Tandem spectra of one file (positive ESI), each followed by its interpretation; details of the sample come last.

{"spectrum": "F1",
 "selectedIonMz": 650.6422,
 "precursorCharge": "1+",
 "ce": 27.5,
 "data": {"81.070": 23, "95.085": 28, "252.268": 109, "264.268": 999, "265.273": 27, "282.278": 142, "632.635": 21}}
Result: Lipid: Cer 18:1;O2/24:0 (C42H83NO3, [M+H]+). Retention time: 23.2 min.
Annotated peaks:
- 252.268 C17H34N+
- 264.268 C18H34N+
- 282.278 C18H36NO+

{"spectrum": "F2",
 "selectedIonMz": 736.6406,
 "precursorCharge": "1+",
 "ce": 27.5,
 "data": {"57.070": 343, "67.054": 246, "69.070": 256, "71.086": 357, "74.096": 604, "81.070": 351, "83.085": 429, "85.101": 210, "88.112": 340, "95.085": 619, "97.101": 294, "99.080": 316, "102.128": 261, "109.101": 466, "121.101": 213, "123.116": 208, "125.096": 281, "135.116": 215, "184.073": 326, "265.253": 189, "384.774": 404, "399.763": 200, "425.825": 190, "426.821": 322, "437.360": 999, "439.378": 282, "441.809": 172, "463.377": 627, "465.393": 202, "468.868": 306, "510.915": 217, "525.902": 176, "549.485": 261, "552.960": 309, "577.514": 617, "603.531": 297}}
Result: Level 4: C45H86NO6+. Retention time: 23.2 min.
Annotated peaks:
- 57.070 C4H9+
- 67.054 C5H7+
- 69.070 C5H9+
- 71.086 C5H11+
- 74.096 C4H12N+
- 81.070 C6H9+
- 83.085 C6H11+
- 85.101 C6H13+
- 88.112 C5H14N+
- 95.085 C7H11+
- 97.101 C7H13+
- 99.080 C6H11O+
- 102.128 C6H16N+
- 109.101 C8H13+
- 121.101 C9H13+
- 123.116 C9H15+
- 125.096 C8H13O+
- 135.116 C10H15+
- 265.253 C18H33O+
- 439.378 C27H51O4+
- 463.377 C29H51O4+
- 465.393 C29H53O4+
- 549.485 C35H65O4+

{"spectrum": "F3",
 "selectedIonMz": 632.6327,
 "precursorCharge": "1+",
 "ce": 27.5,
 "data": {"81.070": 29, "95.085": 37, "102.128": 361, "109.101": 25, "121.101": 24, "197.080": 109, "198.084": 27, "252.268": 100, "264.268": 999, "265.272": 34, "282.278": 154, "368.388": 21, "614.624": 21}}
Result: Lipid: Cer 18:1;O2/24:0 (C42H83NO3, [M+H-H2O]+). Retention time: 23.2 min.
Annotated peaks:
- 102.128 C6H16N+
- 252.268 C17H34N+
- 264.268 C18H34N+
- 282.278 C18H36NO+

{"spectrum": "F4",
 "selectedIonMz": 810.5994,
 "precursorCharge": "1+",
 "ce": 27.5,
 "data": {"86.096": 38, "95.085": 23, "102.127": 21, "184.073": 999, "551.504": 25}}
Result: Lipid: PC 38:4 (C46H84NO8P, [M+H]+). Retention time: 23.2 min.

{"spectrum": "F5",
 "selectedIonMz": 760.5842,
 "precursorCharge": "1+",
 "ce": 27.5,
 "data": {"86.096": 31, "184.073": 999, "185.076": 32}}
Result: Ion C42H83NO8P+, likely [M+H]+ of C42H82NO8P; structure open. Likely class: Glycerophospholipids. Estimated probability 0.94. Retention time: 23.2 min.

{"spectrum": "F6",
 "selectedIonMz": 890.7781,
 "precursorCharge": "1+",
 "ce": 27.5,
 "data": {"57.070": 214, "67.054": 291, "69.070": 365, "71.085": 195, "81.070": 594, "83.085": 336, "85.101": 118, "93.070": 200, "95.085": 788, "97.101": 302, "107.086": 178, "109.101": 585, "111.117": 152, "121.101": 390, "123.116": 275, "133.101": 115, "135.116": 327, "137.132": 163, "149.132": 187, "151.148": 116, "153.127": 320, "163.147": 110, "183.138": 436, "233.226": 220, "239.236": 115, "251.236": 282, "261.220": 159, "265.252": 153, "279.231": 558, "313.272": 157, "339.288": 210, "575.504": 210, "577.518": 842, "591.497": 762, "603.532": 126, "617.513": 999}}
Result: Ion formula probably C55H104NO7+. Retention time: 23.2 min.
Annotated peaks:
- 57.070 C4H9+
- 67.054 C5H7+
- 69.070 C5H9+
- 71.085 C5H11+
- 81.070 C6H9+
- 83.085 C6H11+
- 85.101 C6H13+
- 93.070 C7H9+
- 95.085 C7H11+
- 97.101 C7H13+
- 107.086 C8H11+
- 109.101 C8H13+
- 111.117 C8H15+
- 121.101 C9H13+
- 123.116 C9H15+
- 133.101 C10H13+
- 135.116 C10H15+
- 137.132 C10H17+
- 149.132 C11H17+
- 151.148 C11H19+
- 153.127 C10H17O+
- 163.147 C12H19+
- 183.138 C11H19O2+
- 233.226 C17H29+
- 239.236 C16H31O+
- 251.236 C17H31O+
- 261.220 C18H29O+
- 265.252 C18H33O+
- 279.231 C18H31O2+
- 313.272 C19H37O3+
- 339.288 C21H39O3+
- 575.504 C37H67O4+
- 577.518 C37H69O4+
- 591.497 C37H67O5+
- 603.532 C39H71O4+
- 617.513 C39H69O5+

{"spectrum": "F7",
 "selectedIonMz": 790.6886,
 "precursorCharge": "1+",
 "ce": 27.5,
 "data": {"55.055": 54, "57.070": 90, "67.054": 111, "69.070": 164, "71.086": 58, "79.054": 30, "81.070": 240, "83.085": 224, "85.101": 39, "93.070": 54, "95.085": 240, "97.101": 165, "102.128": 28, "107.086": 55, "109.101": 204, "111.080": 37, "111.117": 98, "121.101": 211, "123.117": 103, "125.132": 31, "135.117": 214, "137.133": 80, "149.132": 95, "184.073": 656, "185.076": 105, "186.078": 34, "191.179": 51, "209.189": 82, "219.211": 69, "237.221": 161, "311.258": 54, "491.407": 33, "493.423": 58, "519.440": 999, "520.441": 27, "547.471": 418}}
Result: Level 3: TG 46:3 | C49H88O6 | [M+NH4]+. Retention time: 23.3 min.
Annotated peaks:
- 55.055 C4H7+
- 57.070 C4H9+
- 67.054 C5H7+
- 69.070 C5H9+
- 71.086 C5H11+
- 81.070 C6H9+
- 83.085 C6H11+
- 93.070 C7H9+
- 95.085 C7H11+
- 97.101 C7H13+
- 107.086 C8H11+
- 109.101 C8H13+
- 111.117 C8H15+
- 121.101 C9H13+
- 123.117 C9H15+
- 135.117 C10H15+
- 137.133 C10H17+
- 149.132 C11H17+
- 191.179 C14H23+
- 209.189 C14H25O+
- 219.211 C16H27+
- 237.221 C16H29O+
- 311.258 C19H35O3+
- 493.423 C31H57O4+
- 519.440 C33H59O4+
- 547.471 C35H63O4+

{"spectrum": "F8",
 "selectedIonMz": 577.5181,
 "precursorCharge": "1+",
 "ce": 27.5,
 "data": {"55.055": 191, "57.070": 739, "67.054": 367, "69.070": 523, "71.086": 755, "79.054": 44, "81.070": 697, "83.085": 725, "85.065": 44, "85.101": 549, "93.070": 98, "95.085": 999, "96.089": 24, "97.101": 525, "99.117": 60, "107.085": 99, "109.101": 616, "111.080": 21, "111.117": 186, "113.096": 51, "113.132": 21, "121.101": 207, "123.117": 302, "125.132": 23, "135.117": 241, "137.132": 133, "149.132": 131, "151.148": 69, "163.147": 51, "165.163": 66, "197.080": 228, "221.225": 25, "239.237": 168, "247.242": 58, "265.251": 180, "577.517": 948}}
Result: Composition C37H69O4+; not identified further. Likely class: Glycerolipids. Estimated probability 1.00. Retention time: 23.3 min.
Annotated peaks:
- 55.055 C4H7+
- 57.070 C4H9+
- 67.054 C5H7+
- 69.070 C5H9+
- 71.086 C5H11+
- 79.054 C6H7+
- 81.070 C6H9+
- 83.085 C6H11+
- 85.065 C5H9O+
- 85.101 C6H13+
- 93.070 C7H9+
- 95.085 C7H11+
- 97.101 C7H13+
- 99.117 C7H15+
- 107.085 C8H11+
- 109.101 C8H13+
- 111.117 C8H15+
- 113.096 C7H13O+
- 121.101 C9H13+
- 123.117 C9H15+
- 135.117 C10H15+
- 137.132 C10H17+
- 149.132 C11H17+
- 151.148 C11H19+
- 163.147 C12H19+
- 165.163 C12H21+
- 197.080 C10H13O4+
- 239.237 C16H31O+
- 247.242 C18H31+
- 265.251 C18H33O+
- 577.517 C37H69O4+ (precursor)

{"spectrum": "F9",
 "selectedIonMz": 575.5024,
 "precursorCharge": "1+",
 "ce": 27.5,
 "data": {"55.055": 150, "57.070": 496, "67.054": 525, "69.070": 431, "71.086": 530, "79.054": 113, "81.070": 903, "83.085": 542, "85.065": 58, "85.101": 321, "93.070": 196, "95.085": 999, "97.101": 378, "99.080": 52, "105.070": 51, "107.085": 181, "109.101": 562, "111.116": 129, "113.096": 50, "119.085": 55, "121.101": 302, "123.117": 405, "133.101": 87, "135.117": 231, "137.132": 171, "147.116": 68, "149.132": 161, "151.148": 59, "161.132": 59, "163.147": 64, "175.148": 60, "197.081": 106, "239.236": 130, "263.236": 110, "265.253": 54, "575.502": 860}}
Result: Composition C37H67O4+; not identified further. Estimated probability 0.99. Retention time: 23.3 min.
Annotated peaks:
- 55.055 C4H7+
- 57.070 C4H9+
- 67.054 C5H7+
- 69.070 C5H9+
- 71.086 C5H11+
- 79.054 C6H7+
- 81.070 C6H9+
- 83.085 C6H11+
- 85.065 C5H9O+
- 85.101 C6H13+
- 93.070 C7H9+
- 95.085 C7H11+
- 97.101 C7H13+
- 99.080 C6H11O+
- 105.070 C8H9+
- 107.085 C8H11+
- 109.101 C8H13+
- 111.116 C8H15+
- 113.096 C7H13O+
- 119.085 C9H11+
- 121.101 C9H13+
- 123.117 C9H15+
- 133.101 C10H13+
- 135.117 C10H15+
- 137.132 C10H17+
- 147.116 C11H15+
- 149.132 C11H17+
- 151.148 C11H19+
- 161.132 C12H17+
- 163.147 C12H19+
- 175.148 C13H19+
- 197.081 C10H13O4+
- 239.236 C16H31O+
- 263.236 C18H31O+
- 265.253 C18H33O+
- 575.502 C37H67O4+ (precursor)

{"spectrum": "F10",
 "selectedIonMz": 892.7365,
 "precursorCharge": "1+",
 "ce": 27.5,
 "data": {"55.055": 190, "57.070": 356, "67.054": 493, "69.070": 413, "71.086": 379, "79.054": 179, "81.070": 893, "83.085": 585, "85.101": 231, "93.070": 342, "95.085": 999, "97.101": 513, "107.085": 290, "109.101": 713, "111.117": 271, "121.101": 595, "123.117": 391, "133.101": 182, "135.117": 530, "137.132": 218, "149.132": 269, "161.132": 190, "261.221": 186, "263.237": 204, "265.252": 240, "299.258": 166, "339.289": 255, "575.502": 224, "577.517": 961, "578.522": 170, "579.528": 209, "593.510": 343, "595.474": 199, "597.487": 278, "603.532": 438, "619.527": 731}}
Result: Ion formula probably C57H98NO6+. Retention time: 23.3 min.
Annotated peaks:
- 55.055 C4H7+
- 57.070 C4H9+
- 67.054 C5H7+
- 69.070 C5H9+
- 71.086 C5H11+
- 79.054 C6H7+
- 81.070 C6H9+
- 83.085 C6H11+
- 85.101 C6H13+
- 93.070 C7H9+
- 95.085 C7H11+
- 97.101 C7H13+
- 107.085 C8H11+
- 109.101 C8H13+
- 111.117 C8H15+
- 121.101 C9H13+
- 123.117 C9H15+
- 133.101 C10H13+
- 135.117 C10H15+
- 137.132 C10H17+
- 149.132 C11H17+
- 161.132 C12H17+
- 261.221 C18H29O+
- 263.237 C18H31O+
- 265.252 C18H33O+
- 299.258 C18H35O3+
- 339.289 C21H39O3+
- 575.502 C37H67O4+
- 577.517 C37H69O4+
- 597.487 C39H65O4+
- 603.532 C39H71O4+
- 619.527 C39H71O5+

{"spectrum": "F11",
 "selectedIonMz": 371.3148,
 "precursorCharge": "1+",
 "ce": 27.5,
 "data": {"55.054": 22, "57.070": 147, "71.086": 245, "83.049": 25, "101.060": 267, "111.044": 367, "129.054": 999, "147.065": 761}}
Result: [M+H]+, C22H42O4, C(CC)(CCCC)COC(=O)CCCCC(=O)OCC(CC)CCCC, Di(2-ethylhexyl) adipate [level 2]. Compound class: Fatty Acyls. Retention time: 23.3 min.
Annotated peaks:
- 55.054 C4H7+
- 57.070 C4H9+ from *CCCC
- 71.086 C5H11+
- 101.060 C5H9O2+
- 111.044 C6H7O2+
- 129.054 C6H9O3+
- 147.065 C6H11O4+

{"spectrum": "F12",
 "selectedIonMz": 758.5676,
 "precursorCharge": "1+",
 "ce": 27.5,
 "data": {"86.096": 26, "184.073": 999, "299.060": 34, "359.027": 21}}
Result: Level 3: PC 34:2 | C42H80NO8P | [M+H]+. Retention time: 23.3 min.

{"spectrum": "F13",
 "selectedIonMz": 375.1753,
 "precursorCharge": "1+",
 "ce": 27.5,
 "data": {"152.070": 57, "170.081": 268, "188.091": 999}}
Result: Composition C16H27N2O8+; not identified further. Estimated probability 0.97. Retention time: 23.3 min.
Annotated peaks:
- 152.070 C8H10NO2+
- 170.081 C8H12NO3+
- 188.091 C8H14NO4+

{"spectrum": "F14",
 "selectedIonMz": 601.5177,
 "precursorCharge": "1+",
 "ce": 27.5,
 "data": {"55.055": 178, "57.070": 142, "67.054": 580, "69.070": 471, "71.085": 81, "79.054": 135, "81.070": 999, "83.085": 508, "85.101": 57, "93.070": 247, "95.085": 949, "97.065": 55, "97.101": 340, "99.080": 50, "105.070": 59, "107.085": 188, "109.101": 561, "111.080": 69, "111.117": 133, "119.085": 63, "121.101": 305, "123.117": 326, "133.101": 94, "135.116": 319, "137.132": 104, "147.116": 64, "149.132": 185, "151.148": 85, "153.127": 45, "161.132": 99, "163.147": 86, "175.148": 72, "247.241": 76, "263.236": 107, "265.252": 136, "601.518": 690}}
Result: Composition C39H69O4+; not identified further. Likely class: Glycerolipids. Estimated probability 0.99. Retention time: 23.3 min.
Annotated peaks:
- 55.055 C4H7+
- 57.070 C4H9+
- 67.054 C5H7+
- 69.070 C5H9+
- 71.085 C5H11+
- 79.054 C6H7+
- 81.070 C6H9+
- 83.085 C6H11+
- 85.101 C6H13+
- 93.070 C7H9+
- 95.085 C7H11+
- 97.065 C6H9O+
- 97.101 C7H13+
- 99.080 C6H11O+
- 105.070 C8H9+
- 107.085 C8H11+
- 109.101 C8H13+
- 111.080 C7H11O+
- 111.117 C8H15+
- 119.085 C9H11+
- 121.101 C9H13+
- 123.117 C9H15+
- 133.101 C10H13+
- 135.116 C10H15+
- 137.132 C10H17+
- 147.116 C11H15+
- 149.132 C11H17+
- 151.148 C11H19+
- 153.127 C10H17O+
- 161.132 C12H17+
- 163.147 C12H19+
- 175.148 C13H19+
- 247.241 C18H31+
- 263.236 C18H31O+
- 265.252 C18H33O+
- 601.518 C39H69O4+ (precursor)

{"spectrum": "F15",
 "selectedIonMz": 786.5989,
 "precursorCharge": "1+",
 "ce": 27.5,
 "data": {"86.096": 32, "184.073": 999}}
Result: Composition C44H85NO8P+; not identified further. Likely class: Glycerophospholipids. Estimated probability 1.00. Retention time: 23.3 min.

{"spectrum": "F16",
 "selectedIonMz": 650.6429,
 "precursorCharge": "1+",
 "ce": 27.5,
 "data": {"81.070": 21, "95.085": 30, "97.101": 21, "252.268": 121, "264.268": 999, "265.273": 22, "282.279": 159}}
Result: Head-group and chain ions give ceramide: Cer 18:1;O2/24:0, C42H83NO3, [M+H]+. Retention time: 23.4 min.
Annotated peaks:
- 252.268 C17H34N+
- 264.268 C18H34N+
- 282.279 C18H36NO+

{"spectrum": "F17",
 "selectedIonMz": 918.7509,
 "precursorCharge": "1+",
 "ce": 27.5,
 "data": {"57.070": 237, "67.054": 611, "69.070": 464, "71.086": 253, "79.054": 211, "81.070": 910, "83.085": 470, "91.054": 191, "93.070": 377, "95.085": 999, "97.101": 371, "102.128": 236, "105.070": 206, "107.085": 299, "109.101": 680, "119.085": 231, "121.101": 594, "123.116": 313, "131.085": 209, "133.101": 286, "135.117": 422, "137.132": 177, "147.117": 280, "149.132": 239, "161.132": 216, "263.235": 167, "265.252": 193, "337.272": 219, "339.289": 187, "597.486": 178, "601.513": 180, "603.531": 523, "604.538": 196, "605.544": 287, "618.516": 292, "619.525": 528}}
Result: Composition C59H100NO6+; not identified further. Likely class: Glycerolipids. Estimated probability 0.98. Retention time: 23.4 min.
Annotated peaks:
- 57.070 C4H9+
- 67.054 C5H7+
- 69.070 C5H9+
- 71.086 C5H11+
- 79.054 C6H7+
- 81.070 C6H9+
- 83.085 C6H11+
- 91.054 C7H7+
- 93.070 C7H9+
- 95.085 C7H11+
- 97.101 C7H13+
- 105.070 C8H9+
- 107.085 C8H11+
- 109.101 C8H13+
- 119.085 C9H11+
- 121.101 C9H13+
- 123.116 C9H15+
- 131.085 C10H11+
- 133.101 C10H13+
- 135.117 C10H15+
- 137.132 C10H17+
- 147.117 C11H15+
- 149.132 C11H17+
- 161.132 C12H17+
- 265.252 C18H33O+
- 337.272 C21H37O3+
- 339.289 C21H39O3+
- 597.486 C39H65O4+

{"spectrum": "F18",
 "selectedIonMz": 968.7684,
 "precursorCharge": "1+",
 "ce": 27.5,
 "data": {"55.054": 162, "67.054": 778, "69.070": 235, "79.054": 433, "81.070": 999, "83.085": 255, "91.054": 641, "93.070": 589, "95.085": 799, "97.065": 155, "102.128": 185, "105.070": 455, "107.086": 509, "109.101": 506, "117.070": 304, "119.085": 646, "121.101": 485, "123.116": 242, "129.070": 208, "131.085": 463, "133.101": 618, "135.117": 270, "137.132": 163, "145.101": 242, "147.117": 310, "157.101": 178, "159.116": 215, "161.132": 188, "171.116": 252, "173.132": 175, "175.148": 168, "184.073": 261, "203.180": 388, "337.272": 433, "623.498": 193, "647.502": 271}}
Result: Composition C63H102NO6+; not identified further. Likely class: Glycerolipids. Estimated probability 1.00. Retention time: 23.4 min.
Annotated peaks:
- 55.054 C4H7+
- 67.054 C5H7+
- 69.070 C5H9+
- 79.054 C6H7+
- 81.070 C6H9+
- 83.085 C6H11+
- 91.054 C7H7+
- 93.070 C7H9+
- 95.085 C7H11+
- 97.065 C6H9O+
- 105.070 C8H9+
- 107.086 C8H11+
- 109.101 C8H13+
- 117.070 C9H9+
- 119.085 C9H11+
- 121.101 C9H13+
- 123.116 C9H15+
- 129.070 C10H9+
- 131.085 C10H11+
- 133.101 C10H13+
- 135.117 C10H15+
- 137.132 C10H17+
- 145.101 C11H13+
- 147.117 C11H15+
- 157.101 C12H13+
- 159.116 C12H15+
- 161.132 C12H17+
- 171.116 C13H15+
- 173.132 C13H17+
- 175.148 C13H19+
- 203.180 C15H23+
- 337.272 C21H37O3+
- 647.502 C43H67O4+

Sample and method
Mass spectrometer: Thermo Q Exactive Orbitrap
Method: positive mode
Run type: pooled QC
Sample: treatment: Control Diet; genotype: CHCHD10 S55L Het; chromatography: Reversed phase; Imtakt Cadenza CD-C18 (150 x 2.1mm, 3um); material: Heart
Title: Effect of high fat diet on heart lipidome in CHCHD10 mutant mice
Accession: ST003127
